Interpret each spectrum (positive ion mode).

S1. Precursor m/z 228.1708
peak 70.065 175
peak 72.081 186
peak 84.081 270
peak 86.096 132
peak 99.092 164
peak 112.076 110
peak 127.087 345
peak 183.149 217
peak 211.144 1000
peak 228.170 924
Ion formula C11H22N3O2+; adduct and structure open. Class: Carboxylic acids and derivatives. Observed at 1.1 min.
Peak assignments: m/z 70.065 C4H8N+ | m/z 72.081 C4H10N+ | m/z 84.081 C5H10N+ | m/z 86.096 C5H12N+ | m/z 99.092 C5H11N2+ | m/z 112.076 C6H10NO+ | m/z 127.087 C6H11N2O+ | m/z 183.149 C10H19N2O+ (loss of CH3NO) | m/z 211.144 C11H19N2O2+ (loss of NH3) | m/z 228.170 C11H22N3O2+ precursor
Ranked candidates for C11H21N3O2 [M+H]+: 3-(4-aminobutyl)-6-propan-2-ylpiperazine-2,5-dione, CC(C)C1NC(=O)C(CCCCN)NC1=O (in silico), p=10% | other, p=90%

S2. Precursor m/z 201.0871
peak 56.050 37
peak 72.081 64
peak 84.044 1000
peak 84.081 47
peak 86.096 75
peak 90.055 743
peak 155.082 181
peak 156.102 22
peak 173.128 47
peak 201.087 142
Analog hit: Pyroglutamylvaline | CC(C)C(NC(=O)C1CCC(=O)N1)C(=O)O | [M+H]+ | delta -28.0313 | -C2H4. (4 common, 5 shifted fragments) That gives C8H12N2O4 ([M+H]+). The formula is firmer than the structure. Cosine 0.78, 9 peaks. Observed at 1.1 min.
Peak assignments: m/z 56.050 C3H6N+ | m/z 72.081 C4H10N+ | m/z 84.044 C4H6NO+ | m/z 86.096 C5H12N+ | m/z 90.055 C3H8NO2+ | m/z 155.082 C7H11N2O2+ (loss of CH2O2) | m/z 201.087 C8H13N2O4+ precursor

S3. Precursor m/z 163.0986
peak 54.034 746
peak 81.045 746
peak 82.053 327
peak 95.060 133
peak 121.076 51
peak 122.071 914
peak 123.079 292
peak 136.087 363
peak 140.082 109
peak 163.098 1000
Ion formula C8H11N4+; adduct and structure open. Observed at 1.0 min.
Peak assignments: m/z 54.034 C3H4N+ | m/z 81.045 C4H5N2+ (loss of C4H6N2) | m/z 95.060 C5H7N2+ (loss of C3H4N2) | m/z 121.076 C7H9N2+ (loss of CH2N2) | m/z 122.071 C6H8N3+ (loss of C2H3N) | m/z 123.079 C6H9N3+• | m/z 136.087 C7H10N3+ (loss of HCN) | m/z 163.098 C8H11N4+ precursor

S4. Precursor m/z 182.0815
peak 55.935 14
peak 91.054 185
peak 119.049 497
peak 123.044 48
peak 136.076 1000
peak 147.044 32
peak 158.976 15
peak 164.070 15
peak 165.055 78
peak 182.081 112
[M+H]+, C9H11NO3, NC(Cc1ccc(O)cc1)C(=O)O, Tyrosine [level 2] The spectrum does not separate it from 3-Hydroxyphenylalanine (NC(Cc1cccc(O)c1)C(=O)O). Class: Organic acids and derivatives > Carboxylic acids and derivatives. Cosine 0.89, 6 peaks. Observed at 1.3 min.
Peak assignments: m/z 91.054 C7H7+ (loss of C2H5NO3) | m/z 119.049 C8H7O+ (loss of CH5NO2) | m/z 123.044 C7H7O2+ (loss of C2H5NO) | m/z 136.076 C8H10NO+ (loss of CH2O2) | m/z 147.044 C9H7O2+ (loss of H2O + NH3) | m/z 165.055 C9H9O3+ (loss of NH3) | m/z 182.081 C9H12NO3+ precursor

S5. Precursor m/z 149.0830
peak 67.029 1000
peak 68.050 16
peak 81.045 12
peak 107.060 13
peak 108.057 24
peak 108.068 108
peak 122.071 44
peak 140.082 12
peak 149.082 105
Ion formula C7H9N4+; adduct and structure open. Observed at 1.0 min.
Peak assignments: m/z 67.029 C3H3N2+ (loss of C4H6N2) | m/z 108.068 C6H8N2+• | m/z 122.071 C6H8N3+ (loss of HCN) | m/z 149.082 C7H9N4+ precursor
Ranked candidates for C7H8N4 [M+H]+: (2,6-dimethylpyrimidin-4-yl)cyanamide, Cc1cc(NC#N)nc(C)n1, p=26% | (4,6-Dimethylpyrimidin-2-yl)cyanamide, Cc1cc(C)nc(NC#N)n1, p=12% | 5,7-dimethyl-[1,2,4]triazolo[1,5-a]pyrimidine, Cc1cc(C)n2ncnc2n1, p=9% | other, p=53%

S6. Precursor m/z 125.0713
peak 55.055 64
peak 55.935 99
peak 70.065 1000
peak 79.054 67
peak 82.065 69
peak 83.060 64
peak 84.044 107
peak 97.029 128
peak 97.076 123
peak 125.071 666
Ion formula C6H9N2O+; adduct and structure open. May be an in-source fragment. Observed at 1.1 min.
Peak assignments: m/z 55.055 C4H7+ (loss of C2H2N2O) | m/z 70.065 C4H8N+ (loss of C2HNO) | m/z 82.065 C5H8N+ (loss of HNCO) | m/z 83.060 C4H7N2+ (loss of C2H2O) | m/z 84.044 C4H6NO+ (loss of C2H3N) | m/z 97.076 C5H9N2+ (loss of CO) | m/z 125.071 C6H9N2O+ precursor

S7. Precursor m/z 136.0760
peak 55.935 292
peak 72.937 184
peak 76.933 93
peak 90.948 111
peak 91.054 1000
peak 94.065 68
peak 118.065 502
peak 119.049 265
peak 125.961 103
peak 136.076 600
Ion formula C8H10NO+; adduct and structure open. Class: Benzene and substituted derivatives. May be an in-source fragment. Observed at 1.3 min.
Peak assignments: m/z 91.054 C7H7+ (loss of CH3NO) | m/z 94.065 C6H8N+ (loss of C2H2O) | m/z 118.065 C8H8N+ (loss of H2O) | m/z 119.049 C8H7O+ (loss of NH3) | m/z 136.076 C8H10NO+ precursor

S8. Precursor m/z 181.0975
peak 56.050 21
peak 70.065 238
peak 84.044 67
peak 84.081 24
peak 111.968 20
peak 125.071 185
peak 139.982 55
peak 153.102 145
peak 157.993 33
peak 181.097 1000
Ion formula C9H13N2O2+; adduct and structure open. May be an in-source fragment. Observed at 1.2 min.
Peak assignments: m/z 56.050 C3H6N+ | m/z 70.065 C4H8N+ | m/z 84.044 C4H6NO+ (loss of C5H7NO) | m/z 84.081 C5H10N+ (loss of C4H3NO2) | m/z 125.071 C6H9N2O+ (loss of C3H4O) | m/z 153.102 C8H13N2O+ (loss of CO) | m/z 181.097 C9H13N2O2+ precursor

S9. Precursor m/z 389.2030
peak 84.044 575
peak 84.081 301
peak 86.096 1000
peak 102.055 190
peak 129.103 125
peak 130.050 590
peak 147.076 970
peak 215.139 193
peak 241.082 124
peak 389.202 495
Ion C16H29N4O7+, likely [M+H]+ of C16H28N4O7; structure open. Observed at 1.1 min.
Peak assignments: m/z 84.044 C4H6NO+ | m/z 84.081 C5H10N+ | m/z 86.096 C5H12N+ | m/z 102.055 C4H8NO2+ | m/z 129.103 C6H13N2O+ | m/z 130.050 C5H8NO3+ | m/z 147.076 C5H11N2O3+ | m/z 215.139 C10H19N2O3+ | m/z 241.082 C10H13N2O5+ | m/z 389.202 C16H29N4O7+ precursor
Ranked candidates for C16H28N4O7 [M+H]+: Leu-Glu-Gln, CC(C)CC(N)C(=O)NC(CCC(=O)O)C(=O)NC(CCC(N)=O)C(=O)O, p=9% | Ile-Glu-Gln, CCC(C)C(N)C(=O)NC(CCC(=O)O)C(=O)NC(CCC(N)=O)C(=O)O, p=6% | other, p=85%

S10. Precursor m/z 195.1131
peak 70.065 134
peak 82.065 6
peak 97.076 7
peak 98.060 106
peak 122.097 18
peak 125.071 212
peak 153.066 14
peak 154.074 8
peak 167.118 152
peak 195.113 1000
Ion formula C10H15N2O2+; adduct and structure open. Class: Carboxylic acids and derivatives. Observed at 1.1 min.
Peak assignments: m/z 70.065 C4H8N+ | m/z 98.060 C5H8NO+ (loss of C5H7NO) | m/z 122.097 C8H12N+ (loss of C2H3NO2) | m/z 125.071 C6H9N2O+ (loss of C4H6O) | m/z 153.066 C7H9N2O2+ (loss of C3H6) | m/z 167.118 C9H15N2O+ (loss of CO) | m/z 195.113 C10H15N2O2+ precursor

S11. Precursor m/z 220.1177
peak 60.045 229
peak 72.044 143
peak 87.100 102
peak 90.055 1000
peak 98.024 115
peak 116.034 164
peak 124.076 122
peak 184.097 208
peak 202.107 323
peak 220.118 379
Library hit: pantothenic acid; C9H17NO5; [M+H]+; CC(C)(CO)C(O)C(=O)NCCC(=O)O. Compound class: Organic oxygen compounds > Organooxygen compounds. Observed at 1.6 min.
Peak assignments: m/z 72.044 C3H6NO+ | m/z 90.055 C3H8NO2+ | m/z 98.024 C4H4NO2+ | m/z 116.034 C4H6NO3+ (*C(=O)NCCC(=O)O) | m/z 124.076 C7H10NO+ (loss of C2H8O4) | m/z 184.097 C9H14NO3+ (loss of 2 H2O) | m/z 202.107 C9H16NO4+ (loss of H2O) | m/z 220.118 C9H18NO5+ precursor

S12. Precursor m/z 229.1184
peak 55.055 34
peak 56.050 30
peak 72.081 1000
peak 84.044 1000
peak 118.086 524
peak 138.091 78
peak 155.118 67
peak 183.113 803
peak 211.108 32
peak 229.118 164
Ion formula C10H17N2O4+; adduct and structure open. Class: Carboxylic acids and derivatives. Observed at 1.1 min.
Peak assignments: m/z 72.081 C4H10N+ | m/z 84.044 C4H6NO+ | m/z 118.086 C5H12NO2+ | m/z 138.091 C8H12NO+ (loss of C2H5NO3) | m/z 155.118 C8H15N2O+ (loss of C2H2O3) | m/z 183.113 C9H15N2O2+ (loss of CH2O2) | m/z 229.118 C10H17N2O4+ precursor

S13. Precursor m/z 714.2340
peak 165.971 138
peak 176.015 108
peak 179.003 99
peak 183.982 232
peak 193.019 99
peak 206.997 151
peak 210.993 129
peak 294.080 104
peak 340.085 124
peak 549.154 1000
No annotation. Observed at 1.6 min.

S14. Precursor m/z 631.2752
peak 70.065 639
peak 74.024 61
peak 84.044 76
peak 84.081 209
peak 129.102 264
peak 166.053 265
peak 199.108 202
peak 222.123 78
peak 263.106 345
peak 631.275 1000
Ion C26H43N6O10S+, likely [M+H]+ of C26H42N6O10S; structure open. Observed at 1.4 min.
Peak assignments: m/z 70.065 C4H8N+ | m/z 74.024 C2H4NO2+ | m/z 84.044 C4H6NO+ | m/z 84.081 C5H10N+ | m/z 129.102 C6H13N2O+ | m/z 166.053 C5H12NO3S+ | m/z 199.108 C9H15N2O3+ | m/z 222.123 C11H16N3O2+ | m/z 631.275 C26H43N6O10S+ precursor
Ranked candidates for C26H42N6O10S [M+H]+: CS(=O)CCC(NC(=O)C1CCCN1C(=O)C(CCC(=O)O)NC(=O)C(CCCCN)NC(=O)C1CCC(=O)N1)C(=O)O (in silico), p=21% | other, p=79%

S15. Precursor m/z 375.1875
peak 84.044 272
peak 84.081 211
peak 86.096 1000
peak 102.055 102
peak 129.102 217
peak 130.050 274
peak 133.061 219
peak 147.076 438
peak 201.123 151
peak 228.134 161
Ion C15H27N4O7+, likely [M+H]+ of C15H26N4O7; structure open. Observed at 1.2 min.
Peak assignments: m/z 84.044 C4H6NO+ | m/z 84.081 C5H10N+ | m/z 86.096 C5H12N+ | m/z 102.055 C4H8NO2+ | m/z 129.102 C6H13N2O+ | m/z 130.050 C5H8NO3+ | m/z 133.061 C4H9N2O3+ | m/z 147.076 C5H11N2O3+ | m/z 201.123 C9H17N2O3+ | m/z 228.134 C10H18N3O3+

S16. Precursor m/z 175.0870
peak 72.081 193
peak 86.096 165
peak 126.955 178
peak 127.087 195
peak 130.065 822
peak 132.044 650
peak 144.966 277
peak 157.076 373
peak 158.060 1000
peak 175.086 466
Ion formula C10H11N2O+; adduct and structure open. Observed at 1.2 min.
Peak assignments: m/z 130.065 C9H8N+ (loss of CH3NO) | m/z 132.044 C8H6NO+ (loss of C2H5N) | m/z 157.076 C10H9N2+ (loss of H2O) | m/z 158.060 C10H8NO+ (loss of NH3) | m/z 175.086 C10H11N2O+ precursor

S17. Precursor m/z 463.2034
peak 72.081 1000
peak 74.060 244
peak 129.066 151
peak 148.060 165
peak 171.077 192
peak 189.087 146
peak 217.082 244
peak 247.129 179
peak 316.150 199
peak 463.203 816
Ion C18H31N4O10+, likely [M+H]+ of C18H30N4O10; structure open. Class: Polypeptides. Observed at 1.2 min.
Peak assignments: m/z 72.081 C4H10N+ | m/z 74.060 C3H8NO+ | m/z 129.066 C5H9N2O2+ | m/z 148.060 C5H10NO4+ | m/z 171.077 C7H11N2O3+ | m/z 189.087 C7H13N2O4+ | m/z 217.082 C8H13N2O5+ | m/z 247.129 C10H19N2O5+ | m/z 316.150 C13H22N3O6+ | m/z 463.203 C18H31N4O10+ precursor
Ranked candidates for C18H30N4O10 [M+H]+: CC(C)C(NC(=O)C(CC(=O)O)NC(=O)C(N)C(C)O)C(=O)NC(CCC(=O)O)C(=O)O (in silico), p=21% | other, p=79%

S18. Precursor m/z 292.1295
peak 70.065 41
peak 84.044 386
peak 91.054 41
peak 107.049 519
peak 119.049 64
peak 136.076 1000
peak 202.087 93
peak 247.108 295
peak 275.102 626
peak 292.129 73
Ion formula C14H18N3O4+; adduct and structure open. Class: Carboxylic acids and derivatives. Observed at 1.2 min.
Peak assignments: m/z 70.065 C4H8N+ | m/z 84.044 C4H6NO+ | m/z 91.054 C7H7+ | m/z 107.049 C7H7O+ | m/z 119.049 C8H7O+ | m/z 136.076 C8H10NO+ | m/z 202.087 C12H12NO2+ (loss of C2H6N2O2) | m/z 247.108 C13H15N2O3+ (loss of CH3NO) | m/z 275.102 C14H15N2O4+ (loss of NH3) | m/z 292.129 C14H18N3O4+ precursor
Ranked candidates for C14H17N3O4 [M+H]+: NC(=O)CCC1NC(=O)C(Cc2ccc(O)cc2)NC1=O (in silico), p=12% | other, p=88%

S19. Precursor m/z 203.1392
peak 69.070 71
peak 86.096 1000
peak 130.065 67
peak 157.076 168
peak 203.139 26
Ion C9H19N2O3+, likely [M+H]+ of C9H18N2O3; structure open. Class: Carboxylic acids and derivatives. Observed at 1.1 min.
Peak assignments: m/z 69.070 C5H9+ | m/z 86.096 C5H12N+ | m/z 203.139 C9H19N2O3+ precursor
Ranked candidates for C9H18N2O3 [M+H]+: Ala-Ile, CCC(C)C(NC(=O)C(C)N)C(=O)O, p=24% | Ala-Leu, CC(C)CC(NC(=O)C(C)N)C(=O)O, p=4% | other, p=72%

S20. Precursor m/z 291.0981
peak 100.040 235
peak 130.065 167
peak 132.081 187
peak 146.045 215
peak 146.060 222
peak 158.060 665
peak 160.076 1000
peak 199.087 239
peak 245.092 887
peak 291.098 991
Ion C14H15N2O5+, likely [M+H]+ of C14H14N2O5; structure open. Class: Carboxylic acids and derivatives. Observed at 1.6 min.
Peak assignments: m/z 100.040 C4H6NO2+ | m/z 130.065 C9H8N+ | m/z 132.081 C9H10N+ | m/z 146.045 C5H8NO4+ | m/z 146.060 C9H8NO+ | m/z 158.060 C10H8NO+ | m/z 160.076 C10H10NO+ | m/z 199.087 C12H11N2O+ (loss of C2H4O4) | m/z 245.092 C13H13N2O3+ (loss of CH2O2) | m/z 291.098 C14H15N2O5+ precursor

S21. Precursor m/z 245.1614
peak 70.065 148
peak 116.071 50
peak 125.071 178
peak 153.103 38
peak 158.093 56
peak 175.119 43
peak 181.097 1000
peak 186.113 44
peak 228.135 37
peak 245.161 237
Ion C10H21N4O3+, likely [M+H]+ of C10H20N4O3; structure open. Class: Carboxylic acids and derivatives. Observed at 1.3 min.
Peak assignments: m/z 70.065 C4H8N+ | m/z 116.071 C5H10NO2+ | m/z 125.071 C6H9N2O+ | m/z 158.093 C6H12N3O2+ (loss of C4H9NO) | m/z 175.119 C6H15N4O2+ (loss of C4H6O) | m/z 181.097 C9H13N2O2+ (loss of CH8N2O) | m/z 186.113 C9H16NO3+ (loss of CH5N3) | m/z 245.161 C10H21N4O3+ precursor

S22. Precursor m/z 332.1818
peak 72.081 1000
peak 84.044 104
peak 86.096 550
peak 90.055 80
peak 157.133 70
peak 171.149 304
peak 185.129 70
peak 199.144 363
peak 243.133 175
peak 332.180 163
Ion C14H26N3O6+, likely [M+H]+ of C14H25N3O6; structure open. Observed at 1.2 min.
Peak assignments: m/z 72.081 C4H10N+ | m/z 84.044 C4H6NO+ | m/z 86.096 C5H12N+ | m/z 90.055 C3H8NO2+ | m/z 157.133 C8H17N2O+ | m/z 171.149 C9H19N2O+ | m/z 185.129 C9H17N2O2+ | m/z 199.144 C10H19N2O2+ | m/z 243.133 C11H19N2O4+ (loss of C3H7NO2) | m/z 332.180 C14H26N3O6+ precursor
Ranked candidates for C14H25N3O6 [M+H]+: Val-Val-Asp, CC(C)C(N)C(=O)NC(C(=O)NC(CC(=O)O)C(=O)O)C(C)C, p=16% | other, p=84%

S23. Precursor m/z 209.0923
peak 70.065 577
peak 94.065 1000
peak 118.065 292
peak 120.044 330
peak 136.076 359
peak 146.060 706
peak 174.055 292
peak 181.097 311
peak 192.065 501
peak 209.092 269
Kynurenine, C10H12N2O3, [M+H]+, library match (level 2). SMILES Nc1ccccc1C(=O)CC(N)C(=O)O. (Organooxygen compounds). Observed at 1.4 min.
Peak assignments: m/z 94.065 C6H8N+ (*c1ccccc1N) | m/z 118.065 C8H8N+ (loss of C2H5NO3) | m/z 120.044 C7H6NO+ (*C(=O)c1ccccc1N) | m/z 136.076 C8H10NO+ (*CC(=O)c1ccccc1N) | m/z 146.060 C9H8NO+ (loss of CH5NO2) | m/z 174.055 C10H8NO2+ (loss of H2O + NH3) | m/z 192.065 C10H10NO3+ (loss of NH3) | m/z 209.092 C10H13N2O3+ precursor

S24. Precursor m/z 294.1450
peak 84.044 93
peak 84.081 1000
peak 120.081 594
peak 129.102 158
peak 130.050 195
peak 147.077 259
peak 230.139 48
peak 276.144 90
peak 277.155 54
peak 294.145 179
Level 3: C14H19N3O4 | [M+H]+ | Phe-Gln or isomer | O=C(NC(CCC(N)=O)C(=O)O)C(N)Cc1ccccc1. Compound class: Carboxylic acids and derivatives. Observed at 1.2 min.
Peak assignments: m/z 84.044 C4H6NO+ | m/z 84.081 C5H10N+ | m/z 120.081 C8H10N+ | m/z 129.102 C6H13N2O+ | m/z 130.050 C5H8NO3+ | m/z 147.077 C5H11N2O3+ | m/z 294.145 C14H20N3O4+ precursor

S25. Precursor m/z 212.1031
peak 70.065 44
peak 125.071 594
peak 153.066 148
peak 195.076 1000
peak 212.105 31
Ion C9H14N3O3+, likely [M+H]+ of C9H13N3O3; structure open. Class: Carboxylic acids and derivatives. Observed at 1.1 min.
Peak assignments: m/z 70.065 C4H8N+ | m/z 125.071 C6H9N2O+ (loss of C3H5NO2) | m/z 153.066 C7H9N2O2+ (loss of C2H5NO) | m/z 195.076 C9H11N2O3+ (loss of NH3) | m/z 212.105 C9H14N3O3+ precursor
Ranked candidates for C9H13N3O3 [M+H]+: NC(=O)CC1NC(=O)C2CCCN2C1=O (in silico), p=12% | other, p=88%

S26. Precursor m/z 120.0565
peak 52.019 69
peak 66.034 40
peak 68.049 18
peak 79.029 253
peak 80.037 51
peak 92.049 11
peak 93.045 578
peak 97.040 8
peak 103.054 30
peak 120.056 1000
Ion formula C6H6N3+; adduct and structure open. Observed at 1.0 min.
Peak assignments: m/z 52.019 C3H2N+ (loss of C3H4N2) | m/z 66.034 C4H4N+ (loss of C2H2N2) | m/z 79.029 C4H3N2+ (loss of C2H3N) | m/z 93.045 C5H5N2+ (loss of HCN) | m/z 120.056 C6H6N3+ precursor

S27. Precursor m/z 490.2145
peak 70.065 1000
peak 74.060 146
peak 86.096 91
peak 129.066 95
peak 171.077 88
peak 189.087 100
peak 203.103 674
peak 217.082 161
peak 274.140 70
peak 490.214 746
Ion C19H32N5O10+, likely [M+H]+ of C19H31N5O10; structure open. Class: Polypeptides. Observed at 1.1 min.
Peak assignments: m/z 70.065 C4H8N+ | m/z 74.060 C3H8NO+ | m/z 86.096 C5H12N+ | m/z 129.066 C5H9N2O2+ | m/z 171.077 C7H11N2O3+ | m/z 189.087 C7H13N2O4+ | m/z 203.103 C8H15N2O4+ | m/z 217.082 C8H13N2O5+ | m/z 274.140 C11H20N3O5+ | m/z 490.214 C19H32N5O10+ precursor

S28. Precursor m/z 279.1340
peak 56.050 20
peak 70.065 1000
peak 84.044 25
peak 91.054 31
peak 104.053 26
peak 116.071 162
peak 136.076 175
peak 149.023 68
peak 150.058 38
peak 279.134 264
Ion C14H19N2O4+, likely [M+H]+ of C14H18N2O4; structure open. Class: Carboxylic acids and derivatives. Observed at 1.2 min.
Peak assignments: m/z 70.065 C4H8N+ | m/z 116.071 C5H10NO2+ | m/z 136.076 C8H10NO+ | m/z 149.023 C8H5O3+ | m/z 279.134 C14H19N2O4+ precursor
Ranked candidates for C14H18N2O4 [M+H]+: tyrosyl-proline, NC(Cc1ccc(O)cc1)C(=O)N1CCCC1C(=O)O, p=30% | prolyltyrosine, O=C(O)C(Cc1ccc(O)cc1)NC(=O)C1CCCN1, p=12% | other, p=58%

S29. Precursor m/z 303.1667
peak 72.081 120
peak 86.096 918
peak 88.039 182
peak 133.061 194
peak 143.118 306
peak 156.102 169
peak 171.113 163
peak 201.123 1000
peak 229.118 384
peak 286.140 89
Ion C12H23N4O5+, likely [M+H]+ of C12H22N4O5; structure open. Class: Polypeptides. Observed at 1.3 min.
Peak assignments: m/z 72.081 C4H10N+ | m/z 86.096 C5H12N+ | m/z 88.039 C3H6NO2+ | m/z 133.061 C4H9N2O3+ | m/z 143.118 C7H15N2O+ | m/z 156.102 C8H14NO2+ | m/z 171.113 C8H15N2O2+ | m/z 201.123 C9H17N2O3+ | m/z 229.118 C10H17N2O4+ (loss of C2H6N2O) | m/z 286.140 C12H20N3O5+ (loss of NH3)

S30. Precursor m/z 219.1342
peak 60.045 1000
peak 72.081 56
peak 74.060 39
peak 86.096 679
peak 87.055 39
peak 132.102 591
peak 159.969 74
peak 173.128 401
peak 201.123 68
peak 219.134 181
[M+H]+ of Serylleucine (C9H18N2O4); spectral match. C(C(C)C)C(NC(=O)C(N)CO)C(=O)O The spectrum does not separate it from Ser-Ile (CCC(C)C(NC(=O)C(N)CO)C(=O)O). (Organic acids and derivatives > Carboxylic acids and derivatives). Observed at 1.5 min.
Peak assignments: m/z 60.045 C2H6NO+ | m/z 72.081 C4H10N+ | m/z 74.060 C3H8NO+ | m/z 86.096 C5H12N+ | m/z 87.055 C3H7N2O+ | m/z 132.102 C6H14NO2+ (loss of C3H5NO2) | m/z 173.128 C8H17N2O2+ (loss of CH2O2) | m/z 201.123 C9H17N2O3+ (loss of H2O) | m/z 219.134 C9H19N2O4+ precursor

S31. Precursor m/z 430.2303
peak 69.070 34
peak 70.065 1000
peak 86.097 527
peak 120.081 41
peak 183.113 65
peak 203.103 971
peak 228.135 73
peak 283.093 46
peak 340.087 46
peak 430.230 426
Ion C18H32N5O7+, likely [M+H]+ of C18H31N5O7; structure open. Class: Polypeptides. Observed at 1.6 min.
Peak assignments: m/z 70.065 C4H8N+ | m/z 86.097 C5H12N+ | m/z 120.081 C8H10N+ | m/z 183.113 C9H15N2O2+ | m/z 203.103 C8H15N2O4+ | m/z 228.135 C10H18N3O3+ | m/z 283.093 C12H15N2O6+ | m/z 430.230 C18H32N5O7+ precursor
Ranked candidates for C18H31N5O7 [M+H]+: CCC(C)C(N)C(=O)NC(CC(N)=O)C(=O)N1CCCC1C(=O)NC(CO)C(=O)O (in silico), p=14% | other, p=86%

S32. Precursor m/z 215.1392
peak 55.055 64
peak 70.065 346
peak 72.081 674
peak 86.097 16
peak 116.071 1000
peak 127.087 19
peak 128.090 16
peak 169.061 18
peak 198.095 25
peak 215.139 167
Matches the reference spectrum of Valylproline. Formula C10H18N2O3, ion [M+H]+, structure CC(C)C(N)C(=O)N1CCCC1C(=O)O. Class: Carboxylic acids and derivatives. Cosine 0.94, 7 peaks. Observed at 1.2 min.
Peak assignments: m/z 55.055 C4H7+ | m/z 70.065 C4H8N+ pyrrolinium (proline/pyrrolidine immonium) | m/z 72.081 C4H10N+ valine immonium | m/z 86.097 C5H12N+ | m/z 116.071 C5H10NO2+ (*N1CCCC1C(=O)O) | m/z 127.087 C6H11N2O+ (loss of C4H8O2) | m/z 215.139 C10H19N2O3+ precursor

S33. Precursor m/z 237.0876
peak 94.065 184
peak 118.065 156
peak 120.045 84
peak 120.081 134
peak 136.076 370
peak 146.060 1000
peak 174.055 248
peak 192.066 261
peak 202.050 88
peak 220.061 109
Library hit: Formylkynurenine; C11H12N2O4; [M+H]+; c1(NC=O)ccccc1C(=O)CC(N)C(=O)O. Compound class: Organic oxygen compounds > Organooxygen compounds. Observed at 1.3 min.
Peak assignments: m/z 94.065 C6H8N+ | m/z 118.065 C8H8N+ | m/z 120.045 C7H6NO+ (*c1ccccc1NC=O) | m/z 136.076 C8H10NO+ | m/z 146.060 C9H8NO+ (loss of C2H5NO3) | m/z 174.055 C10H8NO2+ (loss of CH5NO2) | m/z 192.066 C10H10NO3+ (loss of CH3NO) | m/z 202.050 C11H8NO3+ (loss of H2O + NH3) | m/z 220.061 C11H10NO4+ (loss of NH3)

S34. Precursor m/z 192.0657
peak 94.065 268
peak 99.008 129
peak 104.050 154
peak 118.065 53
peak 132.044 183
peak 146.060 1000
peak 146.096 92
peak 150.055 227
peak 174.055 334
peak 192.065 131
Ion formula C10H10NO3+; adduct and structure open. May be an in-source fragment. Observed at 1.5 min.
Peak assignments: m/z 94.065 C6H8N+ (loss of C4H2O3) | m/z 99.008 C4H3O3+ (loss of C6H7N) | m/z 104.050 C7H6N+ (loss of C3H4O3) | m/z 118.065 C8H8N+ (loss of C2H2O3) | m/z 132.044 C8H6NO+ (loss of C2H4O2) | m/z 146.060 C9H8NO+ (loss of CH2O2) | m/z 150.055 C8H8NO2+ (loss of C2H2O) | m/z 174.055 C10H8NO2+ (loss of H2O) | m/z 192.065 C10H10NO3+ precursor

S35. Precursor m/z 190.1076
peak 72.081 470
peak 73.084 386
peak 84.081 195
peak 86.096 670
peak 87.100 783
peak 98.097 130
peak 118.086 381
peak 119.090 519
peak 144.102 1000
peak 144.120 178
Ion formula C8H16NO4+; adduct and structure open. Class: Carboxylic acids and derivatives. Observed at 1.1 min.
Peak assignments: m/z 72.081 C4H10N+ | m/z 84.081 C5H10N+ | m/z 86.096 C5H12N+ | m/z 98.097 C6H12N+ (loss of C2H4O4) | m/z 118.086 C5H12NO2+ (loss of C3H4O2) | m/z 144.102 C7H14NO2+ (loss of CH2O2)

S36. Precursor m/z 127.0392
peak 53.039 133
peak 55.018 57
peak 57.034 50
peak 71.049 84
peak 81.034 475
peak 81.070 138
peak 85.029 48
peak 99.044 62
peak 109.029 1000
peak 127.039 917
Ion formula C6H7O3+; adduct and structure open. Observed at 1.3 min.
Peak assignments: m/z 53.039 C4H5+ (loss of C2H2O3) | m/z 55.018 C3H3O+ (loss of C3H4O2) | m/z 57.034 C3H5O+ (loss of C3H2O2) | m/z 71.049 C4H7O+ (loss of C2O2) | m/z 81.034 C5H5O+ (loss of CH2O2) | m/z 85.029 C4H5O2+ (loss of C2H2O) | m/z 99.044 C5H7O2+ (loss of CO) | m/z 109.029 C6H5O2+ (loss of H2O) | m/z 127.039 C6H7O3+ precursor

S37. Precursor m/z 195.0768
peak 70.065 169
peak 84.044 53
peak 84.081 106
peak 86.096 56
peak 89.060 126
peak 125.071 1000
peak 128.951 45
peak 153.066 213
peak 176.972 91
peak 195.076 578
Ion formula C9H11N2O3+; adduct and structure open. Observed at 1.2 min.
Peak assignments: m/z 70.065 C4H8N+ | m/z 84.044 C4H6NO+ | m/z 125.071 C6H9N2O+ (loss of C3H2O2) | m/z 153.066 C7H9N2O2+ (loss of C2H2O) | m/z 195.076 C9H11N2O3+ precursor

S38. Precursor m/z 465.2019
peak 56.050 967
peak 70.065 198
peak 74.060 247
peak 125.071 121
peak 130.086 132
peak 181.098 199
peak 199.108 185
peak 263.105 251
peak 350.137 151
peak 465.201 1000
Ion C18H33N4O8S+, likely [M+H]+ of C18H32N4O8S; structure open. Class: Polypeptides. Observed at 1.3 min.
Peak assignments: m/z 56.050 C3H6N+ | m/z 70.065 C4H8N+ | m/z 74.060 C3H8NO+ | m/z 125.071 C6H9N2O+ | m/z 130.086 C6H12NO2+ | m/z 181.098 C9H13N2O2+ | m/z 199.108 C9H15N2O3+ | m/z 263.105 C10H19N2O4S+ | m/z 350.137 C13H24N3O6S+ | m/z 465.201 C18H33N4O8S+ precursor
Ranked candidates for C18H32N4O8S [M+H]+: CC(O)C(N)C(=O)NC(C(=O)NC(CCS(C)=O)C(=O)N1CCCC1C(=O)O)C(C)O (in silico), p=13% | other, p=87%

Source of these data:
Organism or sample type: Pseudomonas aeruginosa
Acquired on: Q Exactive
Health: cystic fibrosis clinical isolate
Medium: Lysogeny Broth (LB)
Strain: isolate VVP11
Extract: ethyl acetate then methanol
Material: culture
Dataset: P aeruginosa specialized metabolome
Accession: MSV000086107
